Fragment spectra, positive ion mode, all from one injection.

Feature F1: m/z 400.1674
221.1059 (100, C15H13N2+), 247.1215 (16, C17H15N2+), 222.1089 (15), 352.2001 (10, C21H26N3O2+ (OS lost)), 269.0729 (4, C15H13N2OS+), 158.1161 (4, C8H16NO2+), 400.1673 (4, C21H26N3O3S+ (precursor)), 248.1251 (3), 353.2039 (2)
Assignment: Neutral formula C21H25N3O3S ([M+H]+); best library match Quetiapine Sulfoxide, SMILES C1(N2CCN(CCOCCO)CC2)=Nc2ccccc2[S+]([O-])c2ccccc21. (Organoheterocyclic compounds / Benzothiazepines). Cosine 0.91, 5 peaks. Observed at 3.4 min.

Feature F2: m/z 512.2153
247.0981 (100, C14H16ClN2+), 336.1822 (63, C18H27ClN3O+), 249.0946 (30, C10H17O7+), 338.1781 (14), 158.1508 (13), 248.1000 (13), 337.1871 (10), 512.2138 (10, C24H35ClN3O7+ (precursor)), 339.1855 (3), 249.0546 (3), 191.0357 (3), 179.0370 (2), 334.1813 (2), 193.0246 (2), 250.1005 (2), 102.0864 (1), 247.0262 (1)
Assignment: Likely formula C24H34ClN3O7 ([M+H]+, ion C24H35ClN3O7+). Estimated probability 0.97. Observed at 2.2 min.
Chance of each structure for C24H34ClN3O7 [M+H]+: CCN(CCCC(C)Nc1ccnc2cc(Cl)ccc12)CCOC1OC(C(=O)O)C(O)C(O)C1O (in silico) (0.22) | other (0.78)

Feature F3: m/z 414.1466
221.1059 (100, C15H13N2+), 222.1094 (15), 247.1217 (15, C17H15N2+), 366.1794 (9, C21H24N3O3+ (OS lost)), 172.0961 (4, C8H14NO3+), 269.0730 (4, C15H13N2OS+), 248.1237 (3), 414.1451 (3, C21H24N3O4S+ (precursor)), 367.1805 (2)
Assignment: Likely formula C21H23N3O4S ([M+H]+, ion C21H24N3O4S+). Class: Benzothiazepines. Estimated probability 0.96. Observed at 3.5 min.
Chance of each structure for C21H23N3O4S [M+H]+: O=C(O)COCCN1CCN(C2=Nc3ccccc3S(=O)c3ccccc32)CC1 (in silico) (0.20) | other (0.80)

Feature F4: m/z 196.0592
121.0263 (100, C7H5O2+ (C2H5NO2 lost)), 107.0485 (18, C7H7O+ (C2H3NO3 lost)), 122.0285 (10), 135.0432 (6, C8H7O2+ (CH3NO2 lost)), 93.0347 (3), 141.0235 (3), 134.0028 (3)
Assignment: Ion formula C9H10NO4+; adduct and structure open. Class: Benzene and substituted derivatives. Estimated probability 1.00. Observed at 2.4 min.

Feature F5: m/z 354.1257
221.1062 (100, C15H13N2+), 264.1482 (68, C17H18N3+ (C2H2O2S lost)), 306.1587 (60, C19H20N3O+ (OS lost)), 288.1488 (32, C19H18N3+ (H2O2S lost)), 195.0899 (19, C13H11N2+), 222.1093 (18), 312.1139 (14, C17H18N3OS+ (C2H2O lost)), 198.0354 (14, C12H8NS+), 227.0623 (12, C13H11N2S+), 307.1619 (11), 265.1506 (10), 354.1262 (9, C19H20N3O2S+ (precursor)), 228.0468 (7, C13H10NOS+), 112.0730 (7), 226.0291 (5, C13H8NOS+), 263.1173 (5), 196.0781 (5, C10H14NOS+), 174.0377 (4, C10H8NS+)
Assignment: Likely formula C19H19N3O2S ([M+H]+, ion C19H20N3O2S+). Estimated probability 0.94. Observed at 4.2 min.
Chance of each structure for C19H19N3O2S [M+H]+: CC(=O)N1CCN(C2=Nc3ccccc3S(=O)c3ccccc32)CC1 (in silico) (0.22) | other (0.78)

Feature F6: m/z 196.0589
136.0384 (100, C7H6NO2+ (C2H4O2 lost)), 108.0426 (100, C6H6NO+ (C3H4O3 lost)), 178.0489 (24, C9H8NO3+ (H2O lost)), 80.0482 (13, C5H6N+), 109.0468 (12), 110.0601 (10, C6H8NO+ (C3H2O3 lost)), 137.0403 (8), 109.0287 (6), 150.0535 (5, C8H8NO2+ (CH2O2 lost)), 107.0494 (4), 108.0107 (4), 135.0469 (3), 92.0511 (3), 154.0453 (3), 122.0581 (2), 136.0758 (2), 135.9864 (2)
Assignment: [M+H]+ of C9H9NO4. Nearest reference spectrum N-Acetyl Mesalazine, CC(=O)Nc1ccc(O)c(C(=O)O)c1; the fit is partial, so an isomer is as likely. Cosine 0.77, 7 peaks. Observed at 1.4 min.

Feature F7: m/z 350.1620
247.0985 (100, C14H16ClN2+), 179.0355 (47, C9H8ClN2+), 249.0958 (22), 191.0360 (16, C10H8ClN2+), 172.1325 (15, C9H18NO2+), 350.1609 (15, C18H25ClN3O2+ (precursor)), 181.0316 (15), 248.1028 (14), 116.0694 (8, C5H10NO2+), 292.1557 (8, C16H23ClN3+ (C2H2O2 lost)), 205.0521 (7, C11H10ClN2+), 180.0380 (7), 128.1419 (6, C8H18N+), 126.1244 (5), 219.0668 (4, C12H12ClN2+), 193.0311 (4), 192.0423 (3), 250.0997 (3)
Assignment: Likely formula C18H24ClN3O2 ([M+H]+, ion C18H25ClN3O2+). Class: Quinolines and derivatives. Estimated probability 0.99. Observed at 2.6 min.
Chance of each structure for C18H24ClN3O2 [M+H]+: CCN(CCCC(C)Nc1ccnc2cc(Cl)ccc12)CC(=O)O (in silico) (0.22) | other (0.78)

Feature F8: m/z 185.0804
185.0805 (100, C10H9N4+ (precursor)), 144.0538 (31, C8H6N3+ (C2H3N lost)), 117.0428 (25, C7H5N2+ (C3H4N2 lost)), 129.0432 (19, C8H5N2+ (C2H4N2 lost)), 145.0595 (10), 90.0326 (6, C6H4N+ (C4H5N3 lost)), 89.0374 (6, C7H5+ (C3H4N4 lost)), 135.0528 (6), 130.0392 (6, C7H4N3+ (C3H5N lost)), 156.0655 (4), 116.0475 (4, C8H6N+ (C2H3N3 lost)), 155.0592 (3), 118.0494 (3), 102.0319 (2, C7H4N+ (C3H5N3 lost)), 147.0533 (2), 136.0583 (1), 158.0709 (1), 128.0350 (1)
Assignment: Ion formula C10H9N4+; adduct and structure open. Estimated probability 0.97. Observed at 3.1 min.

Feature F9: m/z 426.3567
426.3539 (100, C25H48NO4+ (precursor)), 85.0261 (61, C4H5O2+), 144.0999 (32, C7H14NO2+), 367.2797 (13, C22H39O4+ (C3H9N lost)), 135.1147 (10, C10H15+), 121.0996 (9), 343.1925 (8), 265.2565 (6), 241.1423 (5, C13H21O4+), 95.0837 (5, C7H11+), 86.0305 (4), 149.1294 (4), 247.2415 (4, C18H31+), 109.1001 (4, C8H13+), 368.2805 (4), 283.1842 (4), 311.2210 (3, C18H31O4+), 97.1008 (3)
Assignment: Level 3: C25H47NO4 | [M+H]+ | CAR 18:1 or isomer. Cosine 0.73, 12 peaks. Observed at 6.9 min.

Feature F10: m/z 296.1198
210.0355 (100, C13H8NS+ (C4H10N2 lost)), 253.0776 (23, C15H13N2S+ (C2H5N lost)), 296.1208 (20, C17H18N3S+ (precursor)), 211.0381 (17), 221.1060 (17, C15H13N2+ (C2H5NS lost)), 209.0269 (10), 279.0933 (8, C17H15N2S+ (NH3 lost)), 227.0635 (6, C13H11N2S+ (C4H7N lost)), 212.0323 (6), 222.1084 (5), 247.1212 (4, C17H15N2+ (H3NS lost)), 254.0802 (3), 183.0253 (3, C12H7S+), 255.0718 (1), 228.0673 (1), 187.0208 (1), 280.0954 (1), 159.0264 (1)
Assignment: C17H17N3S, [M+H]+, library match (level 2). SMILES c1ccc2c(c1)N=C(N1CCNCC1)c1ccccc1S2. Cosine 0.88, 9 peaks. Observed at 3.7 min.

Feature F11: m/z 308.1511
179.0351 (100, C9H8ClN2+), 247.0986 (40, C14H16ClN2+ (C2H7NO lost)), 130.1210 (34, C7H16NO+), 181.0329 (29), 308.1493 (10, C16H23ClN3O+ (precursor)), 249.0959 (9), 191.0339 (9, C10H8ClN2+), 180.0395 (8), 248.0998 (5), 112.1092 (4), 164.0245 (3), 131.1256 (3), 205.0546 (2), 193.0305 (2), 144.0661 (2), 178.9712 (2), 192.0381 (1), 130.0936 (1)
Assignment: C16H22ClN3O, seen as [M+H]+; assigned to Cletoquine, CC(CCCNCCO)Nc1ccnc2cc(Cl)ccc12. Class: Quinolines and derivatives. Estimated probability 0.96. Observed at 1.6 min.
Chance of each structure for C16H22ClN3O [M+H]+: Cletoquine, CC(CCCNCCO)Nc1ccnc2cc(Cl)ccc12 (0.96) | other (0.04)

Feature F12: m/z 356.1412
221.1058 (100, C15H13N2+), 222.1088 (15), 247.1214 (13, C17H15N2+), 308.1753 (6, C19H22N3O+ (OS lost)), 248.1259 (3), 269.0728 (2), 198.0361 (2), 196.0748 (2), 356.1419 (1, C19H22N3O2S+ (precursor)), 114.0887 (1), 223.1118 (1), 228.0453 (1)
Assignment: Likely formula C19H21N3O2S ([M+H]+, ion C19H22N3O2S+). Estimated probability 0.98. Observed at 3.3 min.
Chance of each structure for C19H21N3O2S [M+H]+: O=S1c2ccccc2N=C(N2CCN(CCO)CC2)c2ccccc21 (in silico) (0.22) | other (0.78)

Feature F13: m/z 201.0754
183.0645 (100, C10H7N4+ (H2O lost)), 127.0518 (21), 155.0608 (18), 184.0691 (17), 126.0437 (13), 201.0786 (9), 183.0366 (8), 128.0489 (7, C9H6N+ (CH3N3O lost)), 129.0425 (5, C8H5N2+ (C2H4N2O lost)), 158.9616 (5), 105.9583 (5), 184.0442 (5)
Assignment: Likely formula C10H8N4O ([M+H]+, ion C10H9N4O+). Estimated probability 0.96. Observed at 2.3 min.
Chance of each structure for C10H8N4O [M+H]+: OCc1nnc2c3ccccc3cnn12 (0.42) | OCc1nc2c3ccccc3ncn2n1 (in silico) (0.05) | other (0.53)

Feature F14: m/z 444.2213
268.1896 (100, C15H26NO3+), 269.1926 (18), 444.2227 (18, C21H34NO9+ (precursor)), 191.1058 (12, C12H15O2+), 159.0780 (11, C11H11O+), 133.0636 (6, C9H9O+), 176.1057 (6, C11H14NO+), 116.1046 (5, C6H14NO+), 218.1510 (5, C14H20NO+), 165.0903 (4, C10H13O2+), 226.1411 (4, C12H20NO3+), 250.1798 (4), 98.0926 (4), 194.1152 (3), 292.1893 (3), 121.0630 (3), 192.1084 (2), 292.1413 (2)
Assignment: Likely formula C21H33NO9 ([M+H]+, ion C21H34NO9+). Estimated probability 0.98. Observed at 3.0 min.
Chance of each structure for C21H33NO9 [M+H]+: COCCc1ccc(OCC(CNC(C)C)OC2OC(C(=O)O)C(O)C(O)C2O)cc1 (in silico) (0.22) | other (0.78)

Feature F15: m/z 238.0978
139.0294 (100, C8H8Cl+ (C5H9NO lost)), 131.0708 (79), 166.0413 (72, C9H9ClN+ (C4H8O lost)), 130.0630 (61, C9H8N+), 167.0474 (58), 132.0774 (56), 103.0522 (50, C8H7+), 238.0965 (35, C13H17ClNO+ (precursor)), 141.0271 (21), 169.0472 (15), 168.0380 (15), 184.0497 (11, C9H11ClNO+ (C4H6 lost)), 115.0520 (10, C9H7+), 140.0319 (10), 150.0228 (9), 104.0530 (8), 151.0217 (6), 138.9927 (5, C7H4ClO+ (C6H13N lost))
Assignment: Ion formula C13H17ClNO+; adduct and structure open. Estimated probability 1.00. Observed at 3.0 min.

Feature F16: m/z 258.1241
184.0503 (100, C9H11ClNO+ (C4H10O lost)), 132.0570 (31, C6H11ClN+), 186.0489 (27), 167.0205 (13), 103.0532 (10, C8H7+), 185.0596 (10), 238.0974 (7), 98.9884 (6), 130.0611 (6), 168.0420 (5), 139.0333 (5), 169.0273 (5), 133.0559 (4), 152.0033 (4), 197.0704 (4, C11H14ClO+ (C2H7NO lost))
Assignment: Likely formula C13H20ClNO2 ([M+H]+, ion C13H21ClNO2+). Estimated probability 0.97. Observed at 3.2 min.
Chance of each structure for C13H20ClNO2 [M+H]+: CC(NC(C)(C)C)C(O)c1ccc(O)c(Cl)c1 (0.10) | other (0.90)

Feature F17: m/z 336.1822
247.0977 (100, C14H16ClN2+ (C4H11NO lost)), 249.0974 (35), 184.0511 (30), 158.1515 (26, C9H20NO+), 179.0336 (25), 248.1011 (17), 191.0355 (17, C10H8ClN2+), 102.0907 (10, C5H12NO+), 336.1850 (8, C18H27ClN3O+ (precursor)), 181.0337 (6), 192.0350 (5), 205.0520 (5, C11H10ClN2+), 159.1516 (4), 180.0393 (4), 156.0650 (4), 264.0178 (4), 132.0583 (3), 207.0506 (3)
Assignment: Ion formula C18H27ClN3O+; adduct and structure open. Class: Quinolines and derivatives. Estimated probability 1.00. Observed at 2.2 min.

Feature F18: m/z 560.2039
253.0781 (100), 384.1725 (78, C21H26N3O2S+), 279.0932 (20), 254.0801 (19), 385.1761 (18), 158.1173 (7, C8H16NO2+), 560.2069 (7, C27H34N3O8S+ (precursor)), 221.1072 (6), 255.0773 (4), 386.1693 (4), 280.0928 (3), 210.0383 (3), 384.0968 (2), 334.1476 (2), 132.1018 (1), 281.0888 (1), 159.1153 (1), 247.1198 (1)
Assignment: Likely formula C27H33N3O8S ([M+H]+, ion C27H34N3O8S+). Class: Benzothiazepines. Estimated probability 0.97. Observed at 3.5 min.
Chance of each structure for C27H33N3O8S [M+H]+: O=C(O)C1OC(OCCOCCN2CCN(C3=Nc4ccccc4Sc4ccccc43)CC2)C(O)C(O)C1O (in silico) (0.22) | O=COC1OC(OCCOCCN2CCN(C3=Nc4ccccc4Sc4ccccc43)CC2)C(O)C(O)C1O (0.03) | other (0.75)

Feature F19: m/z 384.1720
253.0779 (100, C15H13N2S+), 221.1059 (40, C15H13N2+), 279.0935 (29, C17H15N2S+), 210.0356 (18, C13H8NS+), 254.0809 (15), 247.1213 (10, C17H15N2+), 384.1720 (9, C21H26N3O2S+ (precursor)), 222.1089 (6), 280.0969 (5), 158.1160 (5, C8H16NO2+), 255.0760 (4), 211.0380 (2), 248.1238 (1), 281.0922 (1), 132.1003 (1, C6H14NO2+)
Assignment: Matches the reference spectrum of Quetiapine. Formula C21H25N3O2S, ion [M+H]+, structure OCCOCCN1CCN(C2=Nc3ccccc3Sc3ccccc32)CC1. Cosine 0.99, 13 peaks. Observed at 3.9 min.

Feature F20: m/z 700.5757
264.2679 (100, C18H34N+), 184.0730 (58), 265.2715 (19), 252.2682 (15, C17H34N+), 282.2788 (12, C18H36NO+), 520.5087 (9, C34H66NO2+), 253.2704 (3), 521.5155 (3), 682.5676 (3), 504.5135 (3, C34H66NO+), 502.4975 (3), 266.2765 (3), 256.2702 (2), 490.4997 (2), 283.2852 (2), 86.0971 (1), 124.9982 (1), 185.0761 (1)
Assignment: [M+H]+ of C40H77NO8. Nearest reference: HexCer 18:1;O2/16:0; the fit is partial. Compound class: hexosylceramide. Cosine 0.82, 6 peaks. Observed at 9.7 min.

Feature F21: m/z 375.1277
151.0744 (100, C9H11O2+), 163.0742 (94, C10H11O2+), 125.0576 (75, C7H9O2+), 141.0170 (40, C6H5O4+), 122.0350 (33), 121.0629 (28, C8H9O+), 123.0433 (25, C7H7O2+), 199.0928 (24, C10H15O4+), 137.0590 (21, C8H9O2+), 135.0782 (20, C9H11O+), 110.0323 (19), 103.0502 (14), 93.0314 (13, C6H5O+), 148.0488 (11), 126.0617 (10), 164.0796 (10), 111.0412 (8), 152.0790 (8)
Assignment: Likely formula C16H22O10 ([M+H]+, ion C16H23O10+). Class: Organooxygen compounds. Estimated probability 0.97. Observed at 2.7 min.
Chance of each structure for C16H22O10 [M+H]+: COc1ccccc1OCC(O)COC1OC(C(=O)O)C(O)C(O)C1O (in silico) (0.07) | COc1ccccc1OCC(CO)OC1OC(C(=O)O)C(O)C(O)C1O (in silico) (0.05) | other (0.88)

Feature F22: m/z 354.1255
210.0360 (100, C13H8NS+), 253.0781 (84, C15H13N2S+), 221.1055 (54, C15H13N2+), 354.1257 (27, C19H20N3O2S+ (precursor)), 279.0936 (17, C17H15N2S+ (C2H5NO2 lost)), 211.0380 (14), 254.0798 (12), 247.1199 (9, C17H15N2+), 209.0278 (8), 222.1088 (7), 280.0956 (4), 255.0761 (4), 212.0353 (3), 248.1257 (2), 264.1517 (2), 227.0624 (2), 306.1584 (2), 183.0263 (2)
Assignment: Likely formula C19H19N3O2S ([M+H]+, ion C19H20N3O2S+). Class: Benzothiazepines. Estimated probability 1.00. Observed at 3.7 min.
Chance of each structure for C19H19N3O2S [M+H]+: O=C(O)CN1CCN(C2=Nc3ccccc3Sc3ccccc32)CC1 (in silico) (0.21) | other (0.79)

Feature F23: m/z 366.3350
307.2607 (100, C20H35O2+ (C3H9N lost)), 308.2644 (19), 95.0846 (10, C7H11+), 109.0994 (8, C8H13+), 366.3372 (8, C23H44NO2+ (precursor)), 91.0493 (3), 119.0840 (3), 81.0693 (2), 133.1019 (2), 97.0629 (2), 309.2646 (2), 123.1144 (2), 163.1464 (1), 93.0660 (1), 161.1294 (1), 121.0998 (1), 163.1089 (1), 97.0984 (1)
Assignment: Likely formula C23H44NO2 ([M]+, ion C23H44NO2+). Estimated probability 0.90. Observed at 6.7 min.

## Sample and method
Species: Homo sapiens
Instrument: maXis
Study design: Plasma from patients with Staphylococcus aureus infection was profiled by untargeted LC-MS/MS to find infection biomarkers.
Material: plasma
Title: S aureus infection biomarkers
Accession: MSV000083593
